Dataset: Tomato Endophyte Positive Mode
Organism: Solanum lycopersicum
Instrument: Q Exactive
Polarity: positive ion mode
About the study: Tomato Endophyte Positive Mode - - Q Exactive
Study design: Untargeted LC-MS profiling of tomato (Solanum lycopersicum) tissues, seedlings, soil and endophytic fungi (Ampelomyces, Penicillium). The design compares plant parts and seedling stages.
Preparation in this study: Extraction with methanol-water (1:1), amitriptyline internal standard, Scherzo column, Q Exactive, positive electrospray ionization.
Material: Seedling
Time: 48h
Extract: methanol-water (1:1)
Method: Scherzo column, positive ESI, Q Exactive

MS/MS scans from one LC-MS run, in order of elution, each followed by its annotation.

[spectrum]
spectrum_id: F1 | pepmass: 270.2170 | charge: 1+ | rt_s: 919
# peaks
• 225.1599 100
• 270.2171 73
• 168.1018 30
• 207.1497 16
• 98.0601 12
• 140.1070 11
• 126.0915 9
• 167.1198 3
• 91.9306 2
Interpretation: Likely formula C14H27N3O2 ([M+H]+, ion C14H28N3O2+). Estimated probability 0.90.
Assigned peaks: 98.0601 = C5H8NO+ (C9H20N2O lost); 126.0915 = C7H12NO+ (C7H16N2O lost); 140.1070 = C8H14NO+ (C6H14N2O lost); 168.1018 = C9H14NO2+ (C5H14N2 lost); 207.1497 = C12H19N2O+ (C2H9NO lost); 225.1599 = C12H21N2O2+ (C2H7N lost); 270.2171 = C14H28N3O2+ (precursor)

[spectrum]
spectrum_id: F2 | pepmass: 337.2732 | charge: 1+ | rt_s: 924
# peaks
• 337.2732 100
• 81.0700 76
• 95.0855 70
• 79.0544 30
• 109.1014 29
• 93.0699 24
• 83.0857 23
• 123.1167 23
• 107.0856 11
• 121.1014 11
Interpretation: Ion formula C21H37O3+; adduct and structure open. Estimated probability 1.00.
Assigned peaks: 79.0544 = C6H7+; 81.0700 = C6H9+; 83.0857 = C6H11+; 93.0699 = C7H9+; 95.0855 = C7H11+; 107.0856 = C8H11+; 109.1014 = C8H13+; 121.1014 = C9H13+; 123.1167 = C9H15+; 337.2732 = C21H37O3+ (precursor)

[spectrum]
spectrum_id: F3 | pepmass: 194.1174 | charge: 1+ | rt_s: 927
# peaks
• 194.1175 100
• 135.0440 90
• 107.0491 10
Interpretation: Ion formula C11H16NO2+; adduct and structure open. Estimated probability 0.99.
Assigned peaks: 107.0491 = C7H7O+ (C4H9NO lost); 135.0440 = C8H7O2+ (C3H9N lost); 194.1175 = C11H16NO2+ (precursor)

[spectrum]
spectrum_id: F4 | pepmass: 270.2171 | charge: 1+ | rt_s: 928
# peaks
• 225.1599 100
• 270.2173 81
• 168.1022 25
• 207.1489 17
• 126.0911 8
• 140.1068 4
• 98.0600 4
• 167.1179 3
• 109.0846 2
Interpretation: Likely formula C14H27N3O2 ([M+H]+, ion C14H28N3O2+). Estimated probability 0.90.
Assigned peaks: 126.0911 = C7H12NO+ (C7H16N2O lost); 140.1068 = C8H14NO+ (C6H14N2O lost); 168.1022 = C9H14NO2+ (C5H14N2 lost); 207.1489 = C12H19N2O+ (C2H9NO lost); 225.1599 = C12H21N2O2+ (C2H7N lost); 270.2173 = C14H28N3O2+ (precursor)

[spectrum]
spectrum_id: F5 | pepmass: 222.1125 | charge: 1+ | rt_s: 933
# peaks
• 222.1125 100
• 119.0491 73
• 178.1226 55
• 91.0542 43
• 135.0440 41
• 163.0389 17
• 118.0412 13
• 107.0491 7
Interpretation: Ion formula C12H16NO3+; adduct and structure open. Estimated probability 1.00.
Assigned peaks: 91.0542 = C7H7+ (C5H9NO3 lost); 107.0491 = C7H7O+ (C5H9NO2 lost); 118.0412 = C8H6O+•; 119.0491 = C8H7O+ (C4H9NO2 lost); 135.0440 = C8H7O2+ (C4H9NO lost); 163.0389 = C9H7O3+ (C3H9N lost); 178.1226 = C11H16NO+ (CO2 lost); 222.1125 = C12H16NO3+ (precursor)

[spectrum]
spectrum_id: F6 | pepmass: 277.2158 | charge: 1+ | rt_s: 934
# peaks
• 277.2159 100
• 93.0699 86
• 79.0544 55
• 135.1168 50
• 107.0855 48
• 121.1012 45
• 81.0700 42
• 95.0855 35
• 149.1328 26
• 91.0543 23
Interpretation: Ion formula C18H29O2+; adduct and structure open. Estimated probability 1.00.
Assigned peaks: 79.0544 = C6H7+ (C12H22O2 lost); 81.0700 = C6H9+ (C12H20O2 lost); 91.0543 = C7H7+ (C11H22O2 lost); 93.0699 = C7H9+ (C11H20O2 lost); 95.0855 = C7H11+ (C11H18O2 lost); 107.0855 = C8H11+ (C10H18O2 lost); 121.1012 = C9H13+ (C9H16O2 lost); 135.1168 = C10H15+ (C8H14O2 lost); 149.1328 = C11H17+ (C7H12O2 lost); 277.2159 = C18H29O2+ (precursor)

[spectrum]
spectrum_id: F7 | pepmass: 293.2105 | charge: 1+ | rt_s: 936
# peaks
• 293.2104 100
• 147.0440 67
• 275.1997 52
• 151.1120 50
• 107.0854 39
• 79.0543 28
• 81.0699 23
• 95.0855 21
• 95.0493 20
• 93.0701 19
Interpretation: Ion formula C18H29O3+; adduct and structure open. Estimated probability 1.00.
Assigned peaks: 79.0543 = C6H7+; 81.0699 = C6H9+; 93.0701 = C7H9+; 95.0493 = C6H7O+ (C12H22O2 lost); 95.0855 = C7H11+ (C11H18O3 lost); 107.0854 = C8H11+ (C10H18O3 lost); 147.0440 = C9H7O2+ (C9H22O lost); 151.1120 = C10H15O+ (C8H14O2 lost); 275.1997 = C18H27O2+ (H2O lost); 293.2104 = C18H29O3+ (precursor)

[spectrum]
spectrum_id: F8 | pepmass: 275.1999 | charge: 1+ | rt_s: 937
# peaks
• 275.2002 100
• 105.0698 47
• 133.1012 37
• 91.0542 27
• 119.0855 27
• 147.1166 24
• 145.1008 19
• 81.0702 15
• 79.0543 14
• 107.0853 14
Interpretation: Ion formula C18H27O2+; adduct and structure open. Likely class: Fatty Acyls. Estimated probability 1.00. May be an in-source fragment of F7.
Assigned peaks: 79.0543 = C6H7+ (C12H20O2 lost); 81.0702 = C6H9+ (C12H18O2 lost); 91.0542 = C7H7+ (C11H20O2 lost); 105.0698 = C8H9+ (C10H18O2 lost); 107.0853 = C8H11+ (C10H16O2 lost); 119.0855 = C9H11+ (C9H16O2 lost); 133.1012 = C10H13+ (C8H14O2 lost); 145.1008 = C11H13+ (C7H14O2 lost); 147.1166 = C11H15+ (C7H12O2 lost); 275.2002 = C18H27O2+ (precursor)

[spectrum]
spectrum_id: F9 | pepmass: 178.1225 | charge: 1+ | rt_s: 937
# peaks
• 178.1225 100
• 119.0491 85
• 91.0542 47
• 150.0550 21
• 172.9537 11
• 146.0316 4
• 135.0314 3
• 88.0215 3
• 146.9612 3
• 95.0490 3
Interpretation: Ion formula C11H16NO+; adduct and structure open. Estimated probability 1.00.
Assigned peaks: 91.0542 = C7H7+ (C4H9NO lost); 119.0491 = C8H7O+ (C3H9N lost); 178.1225 = C11H16NO+ (precursor)
Candidates for C11H16NO [M]+, with the chance of each: [(E)-2-(4-hydroxyphenyl)ethenyl]-trimethylazanium, C[N+](C)(C)C=Cc1ccc(O)cc1 (12%); trimethyl(phenacyl)azanium, C[N+](C)(C)CC(=O)c1ccccc1 (10%); trimethyl-(4-methylbenzoyl)azanium, Cc1ccc(C(=O)[N+](C)(C)C)cc1 (6%); (2-formylphenyl)methyl-trimethylazanium, C[N+](C)(C)Cc1ccccc1C=O (5%); not listed (67%)

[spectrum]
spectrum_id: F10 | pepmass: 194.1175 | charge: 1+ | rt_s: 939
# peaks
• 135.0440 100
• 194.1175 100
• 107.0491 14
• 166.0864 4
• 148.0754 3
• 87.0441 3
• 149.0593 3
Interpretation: Ion formula C11H16NO2+; adduct and structure open. Estimated probability 0.99.
Assigned peaks: 107.0491 = C7H7O+ (C4H9NO lost); 135.0440 = C8H7O2+ (C3H9N lost); 166.0864 = C9H12NO2+ (C2H4 lost); 194.1175 = C11H16NO2+ (precursor)

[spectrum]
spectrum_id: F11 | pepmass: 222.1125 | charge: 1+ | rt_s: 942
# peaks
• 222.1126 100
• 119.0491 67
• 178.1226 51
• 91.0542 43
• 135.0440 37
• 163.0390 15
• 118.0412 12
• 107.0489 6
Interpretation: Ion formula C12H16NO3+; adduct and structure open. Estimated probability 1.00.
Assigned peaks: 91.0542 = C7H7+ (C5H9NO3 lost); 107.0489 = C7H7O+ (C5H9NO2 lost); 118.0412 = C8H6O+•; 119.0491 = C8H7O+ (C4H9NO2 lost); 135.0440 = C8H7O2+ (C4H9NO lost); 163.0390 = C9H7O3+ (C3H9N lost); 178.1226 = C11H16NO+ (CO2 lost); 222.1126 = C12H16NO3+ (precursor)

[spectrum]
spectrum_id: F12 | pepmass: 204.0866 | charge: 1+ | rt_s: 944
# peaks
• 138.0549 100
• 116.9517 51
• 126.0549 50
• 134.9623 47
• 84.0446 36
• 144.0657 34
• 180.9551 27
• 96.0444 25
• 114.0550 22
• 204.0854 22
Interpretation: Ion formula C8H14NO5+; adduct and structure open. Estimated probability 0.99.
Assigned peaks: 84.0446 = C4H6NO+ (C4H8O4 lost); 96.0444 = C5H6NO+ (C3H8O4 lost); 114.0550 = C5H8NO2+ (C3H6O3 lost); 126.0549 = C6H8NO2+ (C2H6O3 lost); 138.0549 = C7H8NO2+ (CH6O3 lost); 144.0657 = C6H10NO3+ (C2H4O2 lost); 204.0854 = C8H14NO5+ (precursor)

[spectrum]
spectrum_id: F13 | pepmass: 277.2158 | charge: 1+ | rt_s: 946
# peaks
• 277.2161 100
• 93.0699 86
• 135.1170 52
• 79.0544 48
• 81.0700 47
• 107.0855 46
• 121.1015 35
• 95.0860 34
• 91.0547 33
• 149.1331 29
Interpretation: Ion formula C18H29O2+; adduct and structure open. Estimated probability 1.00.
Assigned peaks: 79.0544 = C6H7+ (C12H22O2 lost); 81.0700 = C6H9+ (C12H20O2 lost); 91.0547 = C7H7+ (C11H22O2 lost); 93.0699 = C7H9+ (C11H20O2 lost); 95.0860 = C7H11+ (C11H18O2 lost); 107.0855 = C8H11+ (C10H18O2 lost); 121.1015 = C9H13+ (C9H16O2 lost); 135.1170 = C10H15+ (C8H14O2 lost); 149.1331 = C11H17+ (C7H12O2 lost); 277.2161 = C18H29O2+ (precursor)

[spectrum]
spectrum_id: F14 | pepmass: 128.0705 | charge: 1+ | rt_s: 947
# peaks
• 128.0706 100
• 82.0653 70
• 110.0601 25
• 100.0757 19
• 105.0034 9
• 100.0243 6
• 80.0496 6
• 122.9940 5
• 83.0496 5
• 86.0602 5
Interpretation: Ion formula C6H10NO2+; adduct and structure open. Estimated probability 0.97.
Assigned peaks: 80.0496 = C5H6N+ (CH4O2 lost); 82.0653 = C5H8N+ (CH2O2 lost); 83.0496 = C5H7O+ (CH3NO lost); 86.0602 = C4H8NO+ (C2H2O lost); 100.0757 = C5H10NO+ (CO lost); 110.0601 = C6H8NO+ (H2O lost); 128.0706 = C6H10NO2+ (precursor)

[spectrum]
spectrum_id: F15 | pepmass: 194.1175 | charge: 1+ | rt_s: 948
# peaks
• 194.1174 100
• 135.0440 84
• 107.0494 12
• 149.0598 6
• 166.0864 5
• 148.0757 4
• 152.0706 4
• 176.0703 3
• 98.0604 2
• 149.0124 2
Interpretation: Ion formula C11H16NO2+; adduct and structure open. Estimated probability 0.99.
Assigned peaks: 107.0494 = C7H7O+ (C4H9NO lost); 135.0440 = C8H7O2+ (C3H9N lost); 148.0757 = C9H10NO+ (C2H6O lost); 149.0598 = C9H9O2+ (C2H7N lost); 152.0706 = C8H10NO2+ (C3H6 lost); 166.0864 = C9H12NO2+ (C2H4 lost); 194.1174 = C11H16NO2+ (precursor)

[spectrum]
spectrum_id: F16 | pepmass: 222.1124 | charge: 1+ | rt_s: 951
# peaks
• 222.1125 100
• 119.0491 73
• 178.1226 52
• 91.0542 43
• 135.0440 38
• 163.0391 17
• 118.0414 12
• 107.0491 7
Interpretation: Ion formula C12H16NO3+; adduct and structure open. Estimated probability 1.00.
Assigned peaks: 91.0542 = C7H7+ (C5H9NO3 lost); 107.0491 = C7H7O+ (C5H9NO2 lost); 118.0414 = C8H6O+•; 119.0491 = C8H7O+ (C4H9NO2 lost); 135.0440 = C8H7O2+ (C4H9NO lost); 163.0391 = C9H7O3+ (C3H9N lost); 178.1226 = C11H16NO+ (CO2 lost); 222.1125 = C12H16NO3+ (precursor)

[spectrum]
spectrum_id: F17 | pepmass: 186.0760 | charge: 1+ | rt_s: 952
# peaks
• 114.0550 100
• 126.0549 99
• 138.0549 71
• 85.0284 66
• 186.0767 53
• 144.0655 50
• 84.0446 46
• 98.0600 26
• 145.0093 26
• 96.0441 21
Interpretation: Ion formula C8H12NO4+; adduct and structure open. Estimated probability 1.00.
Assigned peaks: 84.0446 = C4H6NO+ (C4H6O3 lost); 85.0284 = C4H5O2+ (C4H7NO2 lost); 96.0441 = C5H6NO+ (C3H6O3 lost); 98.0600 = C5H8NO+ (C3H4O3 lost); 114.0550 = C5H8NO2+ (C3H4O2 lost); 126.0549 = C6H8NO2+ (C2H4O2 lost); 138.0549 = C7H8NO2+ (CH4O2 lost); 144.0655 = C6H10NO3+ (C2H2O lost); 186.0767 = C8H12NO4+ (precursor)

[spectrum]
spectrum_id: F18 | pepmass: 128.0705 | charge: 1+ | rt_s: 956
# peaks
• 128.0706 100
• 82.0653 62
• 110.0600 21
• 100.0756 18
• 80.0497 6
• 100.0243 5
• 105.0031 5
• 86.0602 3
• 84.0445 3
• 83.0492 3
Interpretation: Ion formula C6H10NO2+; adduct and structure open. Estimated probability 1.00.
Assigned peaks: 80.0497 = C5H6N+ (CH4O2 lost); 82.0653 = C5H8N+ (CH2O2 lost); 83.0492 = C5H7O+ (CH3NO lost); 84.0445 = C4H6NO+ (C2H4O lost); 86.0602 = C4H8NO+ (C2H2O lost); 100.0756 = C5H10NO+ (CO lost); 110.0600 = C6H8NO+ (H2O lost); 128.0706 = C6H10NO2+ (precursor)
